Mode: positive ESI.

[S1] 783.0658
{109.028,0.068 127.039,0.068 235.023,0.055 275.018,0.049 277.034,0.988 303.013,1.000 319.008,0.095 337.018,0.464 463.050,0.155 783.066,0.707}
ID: Likely formula C34H22O22 ([M+H]+, ion C34H23O22+). Eluted at 257 s.
Fragment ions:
- m/z 783.066 precursor
- m/z 463.050 C20H15O13+
- m/z 337.018 C14H9O10+
- m/z 277.034 C13H9O7+
- m/z 275.018 C13H7O7+
- m/z 235.023 C11H7O6+
- m/z 109.028 C6H5O2+

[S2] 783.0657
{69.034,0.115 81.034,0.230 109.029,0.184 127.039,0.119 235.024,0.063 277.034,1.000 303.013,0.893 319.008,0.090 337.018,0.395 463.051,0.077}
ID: Likely formula C34H22O22 ([M+H]+, ion C34H23O22+). Class: Tannins. Eluted at 262 s.
Fragment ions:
- m/z 463.051 C20H15O13+
- m/z 337.018 C14H9O10+
- m/z 277.034 C13H9O7+
- m/z 235.024 C11H7O6+
- m/z 109.029 C6H5O2+
- m/z 81.034 C5H5O+
- m/z 69.034 C4H5O+

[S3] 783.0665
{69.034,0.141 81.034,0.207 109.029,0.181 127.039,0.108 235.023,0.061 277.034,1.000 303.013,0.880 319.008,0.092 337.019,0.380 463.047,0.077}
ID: Likely formula C34H22O22 ([M+H]+, ion C34H23O22+). Class: Tannins. Eluted at 281 s.
Fragment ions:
- m/z 337.019 C14H9O10+
- m/z 277.034 C13H9O7+
- m/z 235.023 C11H7O6+
- m/z 109.029 C6H5O2+
- m/z 81.034 C5H5O+
- m/z 69.034 C4H5O+

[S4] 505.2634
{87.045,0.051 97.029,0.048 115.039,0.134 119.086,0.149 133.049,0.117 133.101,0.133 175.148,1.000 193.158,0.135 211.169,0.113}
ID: The ion is C24H41O11+. Eluted at 259 s.
Fragment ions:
- m/z 211.169 C13H23O2+
- m/z 193.158 C13H21O+
- m/z 175.148 C13H19+
- m/z 133.101 C10H13+
- m/z 133.049 C5H9O4+
- m/z 119.086 C9H11+
- m/z 115.039 C5H7O3+
- m/z 97.029 C5H5O2+
- m/z 87.045 C4H7O2+

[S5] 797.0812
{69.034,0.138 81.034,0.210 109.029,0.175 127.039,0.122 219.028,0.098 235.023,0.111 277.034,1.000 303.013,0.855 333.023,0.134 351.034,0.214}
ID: The ion is C35H25O22+. Class: Tannins. Eluted at 262 s.
Fragment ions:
- m/z 351.034 C15H11O10+
- m/z 333.023 C15H9O9+
- m/z 277.034 C13H9O7+
- m/z 235.023 C11H7O6+
- m/z 219.028 C11H7O5+
- m/z 109.029 C6H5O2+
- m/z 81.034 C5H5O+
- m/z 69.034 C4H5O+

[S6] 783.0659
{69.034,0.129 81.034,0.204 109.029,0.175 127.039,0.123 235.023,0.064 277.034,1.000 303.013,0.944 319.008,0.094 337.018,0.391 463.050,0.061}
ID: Likely formula C34H22O22 ([M+H]+, ion C34H23O22+). Eluted at 259 s.
Fragment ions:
- m/z 463.050 C20H15O13+
- m/z 337.018 C14H9O10+
- m/z 277.034 C13H9O7+
- m/z 235.023 C11H7O6+
- m/z 109.029 C6H5O2+
- m/z 81.034 C5H5O+
- m/z 69.034 C4H5O+

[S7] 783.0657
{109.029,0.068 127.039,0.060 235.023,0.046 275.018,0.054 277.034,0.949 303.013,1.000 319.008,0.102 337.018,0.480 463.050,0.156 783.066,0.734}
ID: Likely formula C34H22O22 ([M+H]+, ion C34H23O22+). Eluted at 256 s.
Fragment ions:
- m/z 783.066 precursor
- m/z 463.050 C20H15O13+
- m/z 337.018 C14H9O10+
- m/z 277.034 C13H9O7+
- m/z 275.018 C13H7O7+
- m/z 235.023 C11H7O6+
- m/z 109.029 C6H5O2+

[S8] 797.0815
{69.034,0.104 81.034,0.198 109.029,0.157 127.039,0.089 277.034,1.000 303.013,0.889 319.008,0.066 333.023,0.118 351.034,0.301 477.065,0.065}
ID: The ion is C35H25O22+. Eluted at 254 s.
Fragment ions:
- m/z 477.065 C21H17O13+
- m/z 351.034 C15H11O10+
- m/z 333.023 C15H9O9+
- m/z 277.034 C13H9O7+
- m/z 109.029 C6H5O2+
- m/z 81.034 C5H5O+
- m/z 69.034 C4H5O+

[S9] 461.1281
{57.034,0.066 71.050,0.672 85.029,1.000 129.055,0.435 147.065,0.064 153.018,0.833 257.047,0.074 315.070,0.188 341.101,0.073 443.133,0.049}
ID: The ion is C19H25O13+. Eluted at 276 s.
Chance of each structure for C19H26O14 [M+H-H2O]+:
- CC1OC(OCC2OC(OC(=O)c3cc(O)c(O)c(O)c3)C(O)C(O)C2O)C(O)C(O)C1O 0.16
- something else 0.84
Fragment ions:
- m/z 315.070 C13H15O9+
- m/z 153.018 C7H5O4+
- m/z 147.065 C6H11O4+
- m/z 129.055 C6H9O3+
- m/z 85.029 C4H5O2+
- m/z 71.050 C4H7O+
- m/z 57.034 C3H5O+

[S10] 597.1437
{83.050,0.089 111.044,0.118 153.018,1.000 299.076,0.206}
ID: The ion is C26H29O16+. Eluted at 274 s.
Fragment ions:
- m/z 299.076 C13H15O8+
- m/z 153.018 C7H5O4+
- m/z 111.044 C6H7O2+
- m/z 83.050 C5H7O+

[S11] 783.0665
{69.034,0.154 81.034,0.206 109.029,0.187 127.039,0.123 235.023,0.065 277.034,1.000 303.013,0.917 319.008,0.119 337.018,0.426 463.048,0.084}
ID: Likely formula C34H22O22 ([M+H]+, ion C34H23O22+). Class: Tannins. Eluted at 279 s.
Fragment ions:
- m/z 337.018 C14H9O10+
- m/z 277.034 C13H9O7+
- m/z 235.023 C11H7O6+
- m/z 109.029 C6H5O2+
- m/z 81.034 C5H5O+
- m/z 69.034 C4H5O+

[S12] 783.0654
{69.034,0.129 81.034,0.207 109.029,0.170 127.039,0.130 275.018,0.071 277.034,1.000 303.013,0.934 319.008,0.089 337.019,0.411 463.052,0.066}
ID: Likely formula C34H22O22 ([M+H]+, ion C34H23O22+). Eluted at 263 s.
Fragment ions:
- m/z 463.052 C20H15O13+
- m/z 337.019 C14H9O10+
- m/z 277.034 C13H9O7+
- m/z 275.018 C13H7O7+
- m/z 109.029 C6H5O2+
- m/z 81.034 C5H5O+
- m/z 69.034 C4H5O+

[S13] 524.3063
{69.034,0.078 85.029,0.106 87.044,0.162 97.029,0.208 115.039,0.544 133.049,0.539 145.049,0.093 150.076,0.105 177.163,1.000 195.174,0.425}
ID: C24H42O11, [M+NH4]+, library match (level 2). SMILES CC(O)C=CC1C(C)CC(OC2OC(COC3OCC(O)(CO)C3O)C(O)C(O)C2O)CC1(C)C No standard was run, so an isomer is possible. Eluted at 281 s.
Fragment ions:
- m/z 195.174 C13H23O+
- m/z 177.163 C13H21+
- m/z 150.076 C5H12NO4+
- m/z 145.049 C6H9O4+
- m/z 133.049 C5H9O4+
- m/z 115.039 C5H7O3+
- m/z 97.029 C5H5O2+
- m/z 87.044 C4H7O2+
- m/z 85.029 C4H5O2+

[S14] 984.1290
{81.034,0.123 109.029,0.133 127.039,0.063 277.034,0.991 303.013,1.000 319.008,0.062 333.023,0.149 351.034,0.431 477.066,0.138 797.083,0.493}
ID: The ion is C42H34NO27+. Class: Tannins. Eluted at 260 s.
Chance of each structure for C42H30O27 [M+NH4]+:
- COC(=O)C(=O)CC1C(=O)OC2C3COC(=O)c4cc(O)c(O)c(O)c4-c4c(cc(O)c(O)c4O)C(=O)OC2C(OC(=O)c2cc(O)c(O)c4c2C1C(=O)O4)C(OC(=O)c1cc(O)c(O)c(O)c1)O3 0.08
- COC(=O)C1(O)C(=O)C2=C3C(=O)OC(C2O)C(C2OC(=O)c4cc(O)c(O)c(O)c4-c4c(cc(O)c(O)c4O)C(=O)OCC2OC(=O)c2cc(O)c(O)c(O)c2)OC(=O)c2cc(O)c(O)c(O)c2C31 0.04
- something else 0.88
Fragment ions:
- m/z 797.083 C35H25O22+
- m/z 477.066 C21H17O13+
- m/z 351.034 C15H11O10+
- m/z 333.023 C15H9O9+
- m/z 277.034 C13H9O7+
- m/z 109.029 C6H5O2+
- m/z 81.034 C5H5O+

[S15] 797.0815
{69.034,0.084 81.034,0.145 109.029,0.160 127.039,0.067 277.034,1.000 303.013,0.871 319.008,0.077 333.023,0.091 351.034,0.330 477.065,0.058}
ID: The ion is C35H25O22+. Class: Tannins. Eluted at 258 s.
Fragment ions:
- m/z 477.065 C21H17O13+
- m/z 351.034 C15H11O10+
- m/z 333.023 C15H9O9+
- m/z 277.034 C13H9O7+
- m/z 109.029 C6H5O2+
- m/z 81.034 C5H5O+
- m/z 69.034 C4H5O+

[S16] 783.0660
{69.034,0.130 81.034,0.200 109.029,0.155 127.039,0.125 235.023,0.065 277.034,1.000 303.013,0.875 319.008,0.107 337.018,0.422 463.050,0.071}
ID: Likely formula C34H22O22 ([M+H]+, ion C34H23O22+). Eluted at 283 s.
Fragment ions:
- m/z 463.050 C20H15O13+
- m/z 337.018 C14H9O10+
- m/z 277.034 C13H9O7+
- m/z 235.023 C11H7O6+
- m/z 109.029 C6H5O2+
- m/z 81.034 C5H5O+
- m/z 69.034 C4H5O+

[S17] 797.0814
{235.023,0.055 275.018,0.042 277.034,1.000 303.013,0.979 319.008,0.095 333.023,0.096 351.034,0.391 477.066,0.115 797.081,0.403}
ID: The ion is C35H25O22+. Eluted at 256 s.
Fragment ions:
- m/z 797.081 precursor
- m/z 477.066 C21H17O13+
- m/z 351.034 C15H11O10+
- m/z 333.023 C15H9O9+
- m/z 277.034 C13H9O7+
- m/z 275.018 C13H7O7+
- m/z 235.023 C11H7O6+

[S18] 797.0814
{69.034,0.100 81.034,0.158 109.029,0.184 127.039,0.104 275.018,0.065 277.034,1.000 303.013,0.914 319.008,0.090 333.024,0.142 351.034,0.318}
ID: The ion is C35H25O22+. Eluted at 261 s.
Fragment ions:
- m/z 351.034 C15H11O10+
- m/z 333.024 C15H9O9+
- m/z 277.034 C13H9O7+
- m/z 275.018 C13H7O7+
- m/z 109.029 C6H5O2+
- m/z 81.034 C5H5O+
- m/z 69.034 C4H5O+

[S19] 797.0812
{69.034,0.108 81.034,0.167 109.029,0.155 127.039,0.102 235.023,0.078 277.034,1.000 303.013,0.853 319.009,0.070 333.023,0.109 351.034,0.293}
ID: The ion is C35H25O22+. Eluted at 253 s.
Fragment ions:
- m/z 351.034 C15H11O10+
- m/z 333.023 C15H9O9+
- m/z 277.034 C13H9O7+
- m/z 235.023 C11H7O6+
- m/z 109.029 C6H5O2+
- m/z 81.034 C5H5O+
- m/z 69.034 C4H5O+

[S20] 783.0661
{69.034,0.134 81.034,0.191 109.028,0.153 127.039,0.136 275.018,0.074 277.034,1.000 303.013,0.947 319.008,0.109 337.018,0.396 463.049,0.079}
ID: Likely formula C34H22O22 ([M+H]+, ion C34H23O22+). Class: Tannins. Eluted at 278 s.
Fragment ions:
- m/z 463.049 C20H15O13+
- m/z 337.018 C14H9O10+
- m/z 277.034 C13H9O7+
- m/z 275.018 C13H7O7+
- m/z 109.028 C6H5O2+
- m/z 81.034 C5H5O+
- m/z 69.034 C4H5O+

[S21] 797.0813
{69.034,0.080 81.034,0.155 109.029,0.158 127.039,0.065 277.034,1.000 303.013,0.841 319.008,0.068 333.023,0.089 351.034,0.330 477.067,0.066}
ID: The ion is C35H25O22+. Eluted at 260 s.
Fragment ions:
- m/z 477.067 C21H17O13+
- m/z 351.034 C15H11O10+
- m/z 333.023 C15H9O9+
- m/z 277.034 C13H9O7+
- m/z 109.029 C6H5O2+
- m/z 81.034 C5H5O+
- m/z 69.034 C4H5O+

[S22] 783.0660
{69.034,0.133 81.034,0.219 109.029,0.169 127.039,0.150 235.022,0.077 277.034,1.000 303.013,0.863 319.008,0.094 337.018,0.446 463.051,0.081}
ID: Likely formula C34H22O22 ([M+H]+, ion C34H23O22+). Eluted at 270 s.
Fragment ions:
- m/z 463.051 C20H15O13+
- m/z 337.018 C14H9O10+
- m/z 277.034 C13H9O7+
- m/z 109.029 C6H5O2+
- m/z 81.034 C5H5O+
- m/z 69.034 C4H5O+

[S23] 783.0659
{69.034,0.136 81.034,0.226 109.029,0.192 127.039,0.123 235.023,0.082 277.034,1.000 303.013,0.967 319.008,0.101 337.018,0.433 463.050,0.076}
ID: Likely formula C34H22O22 ([M+H]+, ion C34H23O22+). Eluted at 260 s.
Fragment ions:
- m/z 463.050 C20H15O13+
- m/z 337.018 C14H9O10+
- m/z 277.034 C13H9O7+
- m/z 235.023 C11H7O6+
- m/z 109.029 C6H5O2+
- m/z 81.034 C5H5O+
- m/z 69.034 C4H5O+

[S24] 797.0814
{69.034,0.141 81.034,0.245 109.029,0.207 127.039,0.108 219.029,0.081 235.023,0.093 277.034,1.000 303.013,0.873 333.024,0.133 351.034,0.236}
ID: The ion is C35H25O22+. Eluted at 263 s.
Fragment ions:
- m/z 351.034 C15H11O10+
- m/z 333.024 C15H9O9+
- m/z 277.034 C13H9O7+
- m/z 235.023 C11H7O6+
- m/z 219.029 C11H7O5+
- m/z 109.029 C6H5O2+
- m/z 81.034 C5H5O+
- m/z 69.034 C4H5O+

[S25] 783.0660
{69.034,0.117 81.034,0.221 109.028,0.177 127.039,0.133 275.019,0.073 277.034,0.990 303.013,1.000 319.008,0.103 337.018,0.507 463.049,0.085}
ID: Likely formula C34H22O22 ([M+H]+, ion C34H23O22+). Eluted at 268 s.
Fragment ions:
- m/z 463.049 C20H15O13+
- m/z 337.018 C14H9O10+
- m/z 277.034 C13H9O7+
- m/z 275.019 C13H7O7+
- m/z 109.028 C6H5O2+
- m/z 81.034 C5H5O+
- m/z 69.034 C4H5O+

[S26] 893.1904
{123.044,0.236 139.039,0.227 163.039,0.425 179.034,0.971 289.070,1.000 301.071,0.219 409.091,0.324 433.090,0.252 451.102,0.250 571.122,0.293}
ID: Unassigned. Eluted at 284 s.

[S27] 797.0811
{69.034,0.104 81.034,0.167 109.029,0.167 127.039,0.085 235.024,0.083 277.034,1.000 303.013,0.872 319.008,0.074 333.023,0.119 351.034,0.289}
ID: The ion is C35H25O22+. Eluted at 251 s.
Fragment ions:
- m/z 351.034 C15H11O10+
- m/z 333.023 C15H9O9+
- m/z 277.034 C13H9O7+
- m/z 235.024 C11H7O6+
- m/z 109.029 C6H5O2+
- m/z 81.034 C5H5O+
- m/z 69.034 C4H5O+

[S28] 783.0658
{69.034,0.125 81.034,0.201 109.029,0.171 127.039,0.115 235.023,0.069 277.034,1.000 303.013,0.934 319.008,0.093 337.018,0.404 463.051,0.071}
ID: Likely formula C34H22O22 ([M+H]+, ion C34H23O22+). Eluted at 254 s.
Fragment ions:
- m/z 463.051 C20H15O13+
- m/z 337.018 C14H9O10+
- m/z 277.034 C13H9O7+
- m/z 235.023 C11H7O6+
- m/z 109.029 C6H5O2+
- m/z 81.034 C5H5O+
- m/z 69.034 C4H5O+

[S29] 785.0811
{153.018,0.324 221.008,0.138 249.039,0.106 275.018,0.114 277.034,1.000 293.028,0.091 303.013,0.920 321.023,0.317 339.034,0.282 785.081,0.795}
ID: Likely formula C34H24O22 ([M+H]+, ion C34H25O22+). Eluted at 271 s.
Fragment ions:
- m/z 785.081 precursor
- m/z 339.034 C14H11O10+
- m/z 321.023 C14H9O9+
- m/z 293.028 C13H9O8+
- m/z 277.034 C13H9O7+
- m/z 275.018 C13H7O7+
- m/z 249.039 C12H9O6+
- m/z 153.018 C7H5O4+

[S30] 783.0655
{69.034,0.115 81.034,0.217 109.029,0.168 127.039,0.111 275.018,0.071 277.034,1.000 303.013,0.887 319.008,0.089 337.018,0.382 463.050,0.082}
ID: Likely formula C34H22O22 ([M+H]+, ion C34H23O22+). Eluted at 252 s.
Fragment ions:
- m/z 463.050 C20H15O13+
- m/z 337.018 C14H9O10+
- m/z 277.034 C13H9O7+
- m/z 275.018 C13H7O7+
- m/z 109.029 C6H5O2+
- m/z 81.034 C5H5O+
- m/z 69.034 C4H5O+

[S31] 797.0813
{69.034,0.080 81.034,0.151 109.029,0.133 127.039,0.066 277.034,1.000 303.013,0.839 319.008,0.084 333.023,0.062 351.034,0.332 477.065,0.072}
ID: The ion is C35H25O22+. Eluted at 257 s.
Fragment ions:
- m/z 477.065 C21H17O13+
- m/z 351.034 C15H11O10+
- m/z 333.023 C15H9O9+
- m/z 277.034 C13H9O7+
- m/z 109.029 C6H5O2+
- m/z 81.034 C5H5O+
- m/z 69.034 C4H5O+

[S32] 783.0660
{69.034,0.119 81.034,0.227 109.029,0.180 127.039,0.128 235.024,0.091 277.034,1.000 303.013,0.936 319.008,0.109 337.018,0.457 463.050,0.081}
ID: Likely formula C34H22O22 ([M+H]+, ion C34H23O22+). Eluted at 269 s.
Fragment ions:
- m/z 463.050 C20H15O13+
- m/z 337.018 C14H9O10+
- m/z 277.034 C13H9O7+
- m/z 235.024 C11H7O6+
- m/z 109.029 C6H5O2+
- m/z 81.034 C5H5O+
- m/z 69.034 C4H5O+

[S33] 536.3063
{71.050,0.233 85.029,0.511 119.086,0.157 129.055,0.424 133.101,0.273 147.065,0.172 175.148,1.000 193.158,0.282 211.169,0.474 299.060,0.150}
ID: Likely formula C25H42O11 ([M+NH4]+, ion C25H46NO11+). Eluted at 280 s.
Fragment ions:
- m/z 299.060 C9H15O11+
- m/z 211.169 C13H23O2+
- m/z 193.158 C13H21O+
- m/z 175.148 C13H19+
- m/z 147.065 C6H11O4+
- m/z 133.101 C10H13+
- m/z 129.055 C6H9O3+
- m/z 119.086 C9H11+
- m/z 85.029 C4H5O2+
- m/z 71.050 C4H7O+

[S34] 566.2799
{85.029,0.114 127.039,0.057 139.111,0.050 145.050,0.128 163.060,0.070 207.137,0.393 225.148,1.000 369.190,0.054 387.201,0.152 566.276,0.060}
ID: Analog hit: jasminoside R | CC1=C(C(=O)OC2OC(COC3OC(CO)C(O)C(O)C3O)C(O)C(O)C2O)C(C)(C)CC=C1 | [M+NH4]+ | delta +58.0419 | +C3H6O. Likely C25H40O13, observed as [M+NH4]+. The formula is firmer than the structure. Eluted at 271 s.
Fragment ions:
- m/z 566.276 precursor
- m/z 387.201 C19H31O8+
- m/z 369.190 C19H29O7+
- m/z 225.148 C13H21O3+
- m/z 207.137 C13H19O2+
- m/z 163.060 C6H11O5+
- m/z 145.050 C6H9O4+
- m/z 139.111 C9H15O+
- m/z 85.029 C4H5O2+

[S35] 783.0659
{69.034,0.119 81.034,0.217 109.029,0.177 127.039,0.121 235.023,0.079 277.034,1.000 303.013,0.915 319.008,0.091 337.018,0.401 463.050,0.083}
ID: Likely formula C34H22O22 ([M+H]+, ion C34H23O22+). Eluted at 258 s.
Fragment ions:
- m/z 463.050 C20H15O13+
- m/z 337.018 C14H9O10+
- m/z 277.034 C13H9O7+
- m/z 235.023 C11H7O6+
- m/z 109.029 C6H5O2+
- m/z 81.034 C5H5O+
- m/z 69.034 C4H5O+

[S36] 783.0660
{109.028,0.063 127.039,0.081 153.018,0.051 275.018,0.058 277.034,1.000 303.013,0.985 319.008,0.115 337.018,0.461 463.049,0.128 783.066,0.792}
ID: Likely formula C34H22O22 ([M+H]+, ion C34H23O22+). Eluted at 272 s.
Fragment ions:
- m/z 783.066 precursor
- m/z 463.049 C20H15O13+
- m/z 337.018 C14H9O10+
- m/z 277.034 C13H9O7+
- m/z 275.018 C13H7O7+
- m/z 153.018 C7H5O4+
- m/z 109.028 C6H5O2+

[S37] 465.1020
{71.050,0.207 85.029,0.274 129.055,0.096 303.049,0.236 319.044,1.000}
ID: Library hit: Myricitrin; C21H20O12; [M+H]+; CC1OC(Oc2c(-c3cc(O)c(O)c(O)c3)oc3cc(O)cc(O)c3c2=O)C(O)C(O)C1O. Isomers are not excluded. Eluted at 271 s.
Fragment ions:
- m/z 319.044 C15H11O8+
- m/z 303.049 C15H11O7+
- m/z 129.055 C6H9O3+
- m/z 85.029 C4H5O2+
- m/z 71.050 C4H7O+

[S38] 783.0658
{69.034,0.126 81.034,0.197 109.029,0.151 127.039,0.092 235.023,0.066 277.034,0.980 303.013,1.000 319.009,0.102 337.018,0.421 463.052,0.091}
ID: Likely formula C34H22O22 ([M+H]+, ion C34H23O22+). Eluted at 277 s.
Fragment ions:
- m/z 463.052 C20H15O13+
- m/z 337.018 C14H9O10+
- m/z 277.034 C13H9O7+
- m/z 235.023 C11H7O6+
- m/z 109.029 C6H5O2+
- m/z 81.034 C5H5O+
- m/z 69.034 C4H5O+

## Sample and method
Sample origin: Acer saccharum
Acquired on: Orbitrap Fusion
Material: leaf
Setting: botanical garden, adult live plants
Dataset: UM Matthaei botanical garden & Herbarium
